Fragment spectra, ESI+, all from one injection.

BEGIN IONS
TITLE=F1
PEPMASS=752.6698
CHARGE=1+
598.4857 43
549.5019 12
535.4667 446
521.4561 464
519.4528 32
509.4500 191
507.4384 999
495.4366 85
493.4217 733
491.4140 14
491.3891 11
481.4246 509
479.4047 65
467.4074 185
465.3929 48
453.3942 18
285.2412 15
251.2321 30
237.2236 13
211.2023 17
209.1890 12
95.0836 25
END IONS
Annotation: C46H90NO6+; most likely C46H86O6 as [M+NH4]+. No structure assigned. Likely class: Glycerolipids. Confidence 0.98.
Fragment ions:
535.4667: C34H63O4+
521.4561: C33H61O4+
509.4500: C32H61O4+
507.4384: C32H59O4+
495.4366: C31H59O4+
493.4217: C31H57O4+
481.4246: C30H57O4+
479.4047: C30H55O4+
467.4074: C29H55O4+
465.3929: C29H53O4+

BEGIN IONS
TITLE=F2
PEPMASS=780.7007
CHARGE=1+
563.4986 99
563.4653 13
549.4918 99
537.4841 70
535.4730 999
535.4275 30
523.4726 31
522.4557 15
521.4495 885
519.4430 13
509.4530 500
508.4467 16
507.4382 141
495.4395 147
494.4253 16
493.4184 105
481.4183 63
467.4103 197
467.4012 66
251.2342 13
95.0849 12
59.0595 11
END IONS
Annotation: C48H94NO6+; most likely C48H90O6 as [M+NH4]+. No structure assigned. Likely class: Glycerolipids. Confidence 0.95.
Fragment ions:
563.4986: C36H67O4+
549.4918: C35H65O4+
537.4841: C34H65O4+
535.4730: C34H63O4+
521.4495: C33H61O4+
509.4530: C32H61O4+
507.4382: C32H59O4+
495.4395: C31H59O4+
467.4103: C29H55O4+

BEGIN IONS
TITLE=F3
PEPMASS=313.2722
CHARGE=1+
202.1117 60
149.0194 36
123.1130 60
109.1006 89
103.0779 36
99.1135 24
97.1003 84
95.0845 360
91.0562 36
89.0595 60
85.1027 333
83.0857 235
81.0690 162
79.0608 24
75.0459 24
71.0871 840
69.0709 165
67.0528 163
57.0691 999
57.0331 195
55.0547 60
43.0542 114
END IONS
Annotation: The ion is C19H37O3+. Likely class: Glycerolipids. May be an in-source fragment. Confidence 1.00.
Fragment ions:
109.1006: C8H13+
97.1003: C7H13+
95.0845: C7H11+
85.1027: C6H13+
83.0857: C6H11+
81.0690: C6H9+
71.0871: C5H11+
69.0709: C5H9+
67.0528: C5H7+
57.0691: C4H9+
57.0331: C3H5O+
55.0547: C4H7+
43.0542: C3H7+

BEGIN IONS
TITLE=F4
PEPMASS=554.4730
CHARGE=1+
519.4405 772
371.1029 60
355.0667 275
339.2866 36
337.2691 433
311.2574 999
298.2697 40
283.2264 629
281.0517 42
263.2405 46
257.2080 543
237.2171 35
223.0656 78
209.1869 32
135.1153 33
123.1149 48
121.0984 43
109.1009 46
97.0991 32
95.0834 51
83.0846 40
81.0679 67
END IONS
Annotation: C33H64NO5+; most likely C33H60O5 as [M+NH4]+. No structure assigned. Likely class: Glycerolipids. Confidence 0.95.
Fragment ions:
519.4405: C33H59O4+ loss of H2O + NH3
311.2574: C19H35O3+
283.2264: C17H31O3+
257.2080: C15H29O3+
123.1149: C9H15+
109.1009: C8H13+
81.0679: C6H9+

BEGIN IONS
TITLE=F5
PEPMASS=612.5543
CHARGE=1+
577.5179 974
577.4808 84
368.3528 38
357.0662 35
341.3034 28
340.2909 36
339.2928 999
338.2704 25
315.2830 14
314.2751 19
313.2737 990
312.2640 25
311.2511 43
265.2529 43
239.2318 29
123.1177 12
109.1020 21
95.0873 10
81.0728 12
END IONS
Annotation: C37H74NO5+; most likely C37H70O5 as [M+NH4]+. No structure assigned. Likely class: Glycerolipids. Confidence 0.99.
Fragment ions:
577.5179: C37H69O4+ loss of H2O + NH3
339.2928: C21H39O3+
313.2737: C19H37O3+
265.2529: C18H33O+

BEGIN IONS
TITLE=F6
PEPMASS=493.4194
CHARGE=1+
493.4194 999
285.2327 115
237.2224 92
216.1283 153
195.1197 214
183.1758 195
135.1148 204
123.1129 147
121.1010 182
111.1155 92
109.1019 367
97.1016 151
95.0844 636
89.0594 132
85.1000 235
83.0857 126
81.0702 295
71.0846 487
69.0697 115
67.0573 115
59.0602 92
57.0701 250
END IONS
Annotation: Tentative composition C31H57O4+.
Fragment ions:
493.4194: C31H57O4+ (precursor)
237.2224: C16H29O+
183.1758: C12H23O+
135.1148: C10H15+
121.1010: C9H13+
111.1155: C8H15+
109.1019: C8H13+
97.1016: C7H13+
95.0844: C7H11+
85.1000: C6H13+
83.0857: C6H11+
81.0702: C6H9+
71.0846: C5H11+
69.0697: C5H9+
57.0701: C4H9+

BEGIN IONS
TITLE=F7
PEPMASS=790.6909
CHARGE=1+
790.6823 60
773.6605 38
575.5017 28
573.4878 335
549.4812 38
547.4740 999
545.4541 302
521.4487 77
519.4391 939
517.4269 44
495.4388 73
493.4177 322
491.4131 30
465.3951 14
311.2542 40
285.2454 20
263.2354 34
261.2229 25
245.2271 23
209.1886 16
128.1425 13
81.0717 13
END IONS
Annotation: The ion is C49H92NO6+. Likely class: Glycerolipids. Confidence 1.00.
Fragment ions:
790.6823: C49H92NO6+ (precursor)
573.4878: C37H65O4+
547.4740: C35H63O4+
545.4541: C35H61O4+
519.4391: C33H59O4+
517.4269: C33H57O4+
495.4388: C31H59O4+
311.2542: C19H35O3+

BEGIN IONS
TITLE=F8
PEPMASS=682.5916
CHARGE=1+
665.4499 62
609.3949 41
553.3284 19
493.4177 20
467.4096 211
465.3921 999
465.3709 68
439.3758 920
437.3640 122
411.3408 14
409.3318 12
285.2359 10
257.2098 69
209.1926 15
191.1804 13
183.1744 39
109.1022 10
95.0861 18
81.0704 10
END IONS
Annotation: Tentative composition C41H80NO6+.
Fragment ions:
467.4096: C29H55O4+
465.3921: C29H53O4+
439.3758: C27H51O4+
437.3640: C27H49O4+
257.2098: C15H29O3+

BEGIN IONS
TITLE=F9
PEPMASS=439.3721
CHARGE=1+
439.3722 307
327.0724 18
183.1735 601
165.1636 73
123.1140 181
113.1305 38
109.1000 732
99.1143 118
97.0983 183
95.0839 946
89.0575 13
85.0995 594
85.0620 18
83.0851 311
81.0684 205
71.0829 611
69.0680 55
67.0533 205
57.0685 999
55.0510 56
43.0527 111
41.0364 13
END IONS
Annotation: C27H51O4+; most likely C27H52O5 as [M+H-H2O]+. No structure assigned. Likely class: Glycerolipids. Confidence 0.93.
Fragment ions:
183.1735: C12H23O+
165.1636: C12H21+
109.1000: C8H13+
95.0839: C7H11+
85.0995: C6H13+
83.0851: C6H11+
81.0684: C6H9+
69.0680: C5H9+
67.0533: C5H7+
57.0685: C4H9+
43.0527: C3H7+

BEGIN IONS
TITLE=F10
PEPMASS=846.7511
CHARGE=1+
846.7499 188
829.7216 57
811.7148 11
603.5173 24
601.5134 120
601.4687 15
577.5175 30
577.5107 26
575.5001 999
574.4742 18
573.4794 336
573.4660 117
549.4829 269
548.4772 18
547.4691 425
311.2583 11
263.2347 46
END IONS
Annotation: The ion is C53H100NO6+. Likely class: Glycerolipids. Confidence 0.99.
Fragment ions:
846.7499: C53H100NO6+ (precursor)
829.7216: C53H97O6+ loss of NH3
601.5134: C39H69O4+
575.5001: C37H67O4+
549.4829: C35H65O4+
547.4691: C35H63O4+
263.2347: C18H31O+

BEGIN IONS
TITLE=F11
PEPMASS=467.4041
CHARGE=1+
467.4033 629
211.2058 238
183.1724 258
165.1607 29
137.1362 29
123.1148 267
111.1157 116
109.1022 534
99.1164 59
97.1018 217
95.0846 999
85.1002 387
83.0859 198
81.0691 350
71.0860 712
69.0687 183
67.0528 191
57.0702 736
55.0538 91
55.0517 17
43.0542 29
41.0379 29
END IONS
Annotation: The ion is C29H55O4+. Likely class: Glycerolipids. May be an in-source fragment. Confidence 1.00.
Fragment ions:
467.4033: C29H55O4+ (precursor)
211.2058: C14H27O+
183.1724: C12H23O+
123.1148: C9H15+
111.1157: C8H15+
109.1022: C8H13+
99.1164: C7H15+
97.1018: C7H13+
95.0846: C7H11+
85.1002: C6H13+
83.0859: C6H11+
81.0691: C6H9+
71.0860: C5H11+
69.0687: C5H9+
67.0528: C5H7+
57.0702: C4H9+
55.0538: C4H7+

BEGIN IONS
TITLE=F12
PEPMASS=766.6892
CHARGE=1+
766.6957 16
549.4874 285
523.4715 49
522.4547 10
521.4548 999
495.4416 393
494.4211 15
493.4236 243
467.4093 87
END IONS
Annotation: C47H92NO6+; most likely C47H88O6 as [M+NH4]+. No structure assigned. Likely class: Glycerolipids. Confidence 1.00.
Fragment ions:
766.6957: C47H92NO6+ (precursor)
549.4874: C35H65O4+
523.4715: C33H63O4+
521.4548: C33H61O4+
495.4416: C31H59O4+
493.4236: C31H57O4+
467.4093: C29H55O4+

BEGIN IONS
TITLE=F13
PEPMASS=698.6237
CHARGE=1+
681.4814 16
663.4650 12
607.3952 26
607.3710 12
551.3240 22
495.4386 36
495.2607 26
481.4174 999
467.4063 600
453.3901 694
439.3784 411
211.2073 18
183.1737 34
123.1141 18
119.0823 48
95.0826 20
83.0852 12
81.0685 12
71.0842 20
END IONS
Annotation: The ion is C42H84NO6+. Likely class: Glycerolipids. Confidence 1.00.
Fragment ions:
467.4063: C29H55O4+
453.3901: C28H53O4+
439.3784: C27H51O4+

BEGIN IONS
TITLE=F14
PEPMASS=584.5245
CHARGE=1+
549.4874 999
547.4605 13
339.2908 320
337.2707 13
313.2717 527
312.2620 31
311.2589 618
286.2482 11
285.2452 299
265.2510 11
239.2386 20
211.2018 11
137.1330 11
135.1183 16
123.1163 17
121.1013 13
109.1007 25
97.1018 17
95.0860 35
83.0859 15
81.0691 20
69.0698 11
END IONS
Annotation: The ion is C35H70NO5+. Likely class: Glycerolipids. Confidence 1.00.
Fragment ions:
549.4874: C35H65O4+ loss of H2O + NH3
339.2908: C21H39O3+
313.2717: C19H37O3+
311.2589: C19H35O3+

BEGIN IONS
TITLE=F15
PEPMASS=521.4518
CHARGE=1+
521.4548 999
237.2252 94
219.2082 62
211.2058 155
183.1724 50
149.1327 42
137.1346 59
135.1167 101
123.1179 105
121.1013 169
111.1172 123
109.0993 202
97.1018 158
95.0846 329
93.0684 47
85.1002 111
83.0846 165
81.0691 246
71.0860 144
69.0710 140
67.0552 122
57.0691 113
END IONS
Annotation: C33H61O4+; most likely C33H62O5 as [M+H-H2O]+. No structure assigned. Likely class: Glycerolipids. Confidence 0.95.
Fragment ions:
521.4548: C33H61O4+ (precursor)
219.2082: C16H27+
211.2058: C14H27O+
183.1724: C12H23O+
149.1327: C11H17+
135.1167: C10H15+
123.1179: C9H15+
121.1013: C9H13+
111.1172: C8H15+
109.0993: C8H13+
97.1018: C7H13+
95.0846: C7H11+
93.0684: C7H9+
85.1002: C6H13+
83.0846: C6H11+
81.0691: C6H9+
71.0860: C5H11+
69.0710: C5H9+
67.0552: C5H7+
57.0691: C4H9+

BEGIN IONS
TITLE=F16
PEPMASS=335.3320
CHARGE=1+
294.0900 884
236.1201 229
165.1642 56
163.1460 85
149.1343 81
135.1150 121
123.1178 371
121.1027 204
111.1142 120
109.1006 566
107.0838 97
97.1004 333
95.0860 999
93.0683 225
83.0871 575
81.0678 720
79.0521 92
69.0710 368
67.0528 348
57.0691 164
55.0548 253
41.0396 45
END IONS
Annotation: The ion is C23H43O+. Confidence 0.96.
Fragment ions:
165.1642: C12H21+ loss of C11H22O
163.1460: C12H19+ loss of C11H24O
135.1150: C10H15+
123.1178: C9H15+
121.1027: C9H13+
109.1006: C8H13+
107.0838: C8H11+
97.1004: C7H13+
95.0860: C7H11+
93.0683: C7H9+
83.0871: C6H11+
69.0710: C5H9+
67.0528: C5H7+
57.0691: C4H9+
55.0548: C4H7+
41.0396: C3H5+

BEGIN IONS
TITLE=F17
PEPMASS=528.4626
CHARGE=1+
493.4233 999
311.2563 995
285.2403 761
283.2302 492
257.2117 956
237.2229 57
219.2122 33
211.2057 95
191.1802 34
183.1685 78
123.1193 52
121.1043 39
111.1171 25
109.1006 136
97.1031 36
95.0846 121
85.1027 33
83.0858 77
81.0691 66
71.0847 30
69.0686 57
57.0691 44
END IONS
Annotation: The ion is C31H62NO5+. Likely class: Glycerolipids. Confidence 1.00.
Fragment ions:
493.4233: C31H57O4+ loss of H2O + NH3
311.2563: C19H35O3+
285.2403: C17H33O3+
257.2117: C15H29O3+
237.2229: C16H29O+
211.2057: C14H27O+
109.1006: C8H13+
95.0846: C7H11+
83.0858: C6H11+
81.0691: C6H9+
69.0686: C5H9+
57.0691: C4H9+

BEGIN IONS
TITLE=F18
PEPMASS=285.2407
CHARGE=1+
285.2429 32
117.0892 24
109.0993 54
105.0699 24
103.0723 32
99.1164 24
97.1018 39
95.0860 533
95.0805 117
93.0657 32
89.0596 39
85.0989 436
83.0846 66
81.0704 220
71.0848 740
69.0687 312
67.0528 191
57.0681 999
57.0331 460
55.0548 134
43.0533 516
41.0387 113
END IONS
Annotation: The ion is C17H33O3+. Likely class: Glycerolipids. May be an in-source fragment. Confidence 1.00.
Fragment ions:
285.2429: C17H33O3+ (precursor)
109.0993: C8H13+ loss of C9H20O3
95.0860: C7H11+ loss of C10H22O3
83.0846: C6H11+
81.0704: C6H9+
71.0848: C5H11+
69.0687: C5H9+
67.0528: C5H7+
57.0681: C4H9+
57.0331: C3H5O+
55.0548: C4H7+
43.0533: C3H7+
41.0387: C3H5+

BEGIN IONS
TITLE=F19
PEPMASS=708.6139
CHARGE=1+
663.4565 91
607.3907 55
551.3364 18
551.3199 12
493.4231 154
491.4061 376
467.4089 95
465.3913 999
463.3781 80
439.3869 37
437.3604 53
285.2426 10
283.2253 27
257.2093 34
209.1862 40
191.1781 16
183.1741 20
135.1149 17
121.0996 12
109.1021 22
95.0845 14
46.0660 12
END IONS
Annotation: C43H82NO6+; most likely C43H78O6 as [M+NH4]+. No structure assigned. Likely class: Glycerolipids. Confidence 0.95.
Fragment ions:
493.4231: C31H57O4+
491.4061: C31H55O4+
467.4089: C29H55O4+
465.3913: C29H53O4+
463.3781: C29H51O4+
437.3604: C27H49O4+

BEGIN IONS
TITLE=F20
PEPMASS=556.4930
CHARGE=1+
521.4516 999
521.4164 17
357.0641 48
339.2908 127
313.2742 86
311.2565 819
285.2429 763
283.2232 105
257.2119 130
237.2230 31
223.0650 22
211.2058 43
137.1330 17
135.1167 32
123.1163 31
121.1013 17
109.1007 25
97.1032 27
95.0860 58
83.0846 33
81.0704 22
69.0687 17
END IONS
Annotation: C33H66NO5+; most likely C33H62O5 as [M+NH4]+. No structure assigned. Likely class: Glycerolipids. Confidence 0.97.
Fragment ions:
521.4516: C33H61O4+ loss of H2O + NH3
339.2908: C21H39O3+
313.2742: C19H37O3+
311.2565: C19H35O3+
285.2429: C17H33O3+
283.2232: C17H31O3+
257.2119: C15H29O3+
211.2058: C14H27O+
95.0860: C7H11+

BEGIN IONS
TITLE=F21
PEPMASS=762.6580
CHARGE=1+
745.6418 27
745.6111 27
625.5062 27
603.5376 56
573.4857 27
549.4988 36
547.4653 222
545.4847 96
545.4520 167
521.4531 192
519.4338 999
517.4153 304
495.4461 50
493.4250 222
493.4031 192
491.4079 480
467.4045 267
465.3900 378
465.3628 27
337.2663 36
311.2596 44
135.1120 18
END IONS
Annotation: The ion is C47H88NO6+. Likely class: Glycerolipids. Confidence 0.97.
Fragment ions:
603.5376: C39H71O4+ loss of C8H17NO2
547.4653: C35H63O4+
545.4520: C35H61O4+
521.4531: C33H61O4+
519.4338: C33H59O4+
493.4250: C31H57O4+
491.4079: C31H55O4+
467.4045: C29H55O4+
465.3900: C29H53O4+
311.2596: C19H35O3+

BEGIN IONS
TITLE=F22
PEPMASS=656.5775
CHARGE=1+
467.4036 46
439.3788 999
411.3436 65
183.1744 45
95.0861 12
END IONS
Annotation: C39H78NO6+; most likely C39H74O6 as [M+NH4]+. No structure assigned. Likely class: Glycerolipids. Confidence 1.00.
Fragment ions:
467.4036: C29H55O4+ loss of C10H23NO2
439.3788: C27H51O4+
411.3436: C25H47O4+
183.1744: C12H23O+

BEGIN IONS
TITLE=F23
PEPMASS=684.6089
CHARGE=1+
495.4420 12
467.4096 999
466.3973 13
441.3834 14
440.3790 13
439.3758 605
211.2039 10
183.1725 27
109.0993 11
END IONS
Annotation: C41H82NO6+; most likely C41H78O6 as [M+NH4]+. No structure assigned. Likely class: Glycerolipids. Confidence 1.00.
Fragment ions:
467.4096: C29H55O4+
439.3758: C27H51O4+

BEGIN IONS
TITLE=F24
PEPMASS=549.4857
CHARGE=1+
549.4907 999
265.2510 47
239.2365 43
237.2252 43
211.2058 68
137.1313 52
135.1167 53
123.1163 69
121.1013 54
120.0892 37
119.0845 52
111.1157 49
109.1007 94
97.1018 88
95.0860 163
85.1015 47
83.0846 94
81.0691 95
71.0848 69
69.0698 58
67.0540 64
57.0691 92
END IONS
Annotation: C35H65O4+; most likely C35H66O5 as [M+H-H2O]+. No structure assigned. Likely class: Glycerolipids. Confidence 0.95.
Fragment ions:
549.4907: C35H65O4+ (precursor)
265.2510: C18H33O+
239.2365: C16H31O+
211.2058: C14H27O+
137.1313: C10H17+
135.1167: C10H15+
123.1163: C9H15+
121.1013: C9H13+
119.0845: C9H11+
111.1157: C8H15+
109.1007: C8H13+
97.1018: C7H13+
95.0860: C7H11+
85.1015: C6H13+
83.0846: C6H11+
81.0691: C6H9+
71.0848: C5H11+
69.0698: C5H9+
67.0540: C5H7+
57.0691: C4H9+

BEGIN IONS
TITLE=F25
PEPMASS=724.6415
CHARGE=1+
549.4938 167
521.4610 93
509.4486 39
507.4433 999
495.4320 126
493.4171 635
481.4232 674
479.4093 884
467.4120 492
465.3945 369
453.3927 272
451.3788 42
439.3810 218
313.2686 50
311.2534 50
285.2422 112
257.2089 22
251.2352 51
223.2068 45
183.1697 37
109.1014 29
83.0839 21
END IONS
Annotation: The ion is C44H86NO6+. Confidence 0.99.
Fragment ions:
521.4610: C33H61O4+
507.4433: C32H59O4+
481.4232: C30H57O4+
479.4093: C30H55O4+
467.4120: C29H55O4+
465.3945: C29H53O4+
453.3927: C28H53O4+
451.3788: C28H51O4+
439.3810: C27H51O4+
285.2422: C17H33O3+
251.2352: C17H31O+
223.2068: C15H27O+
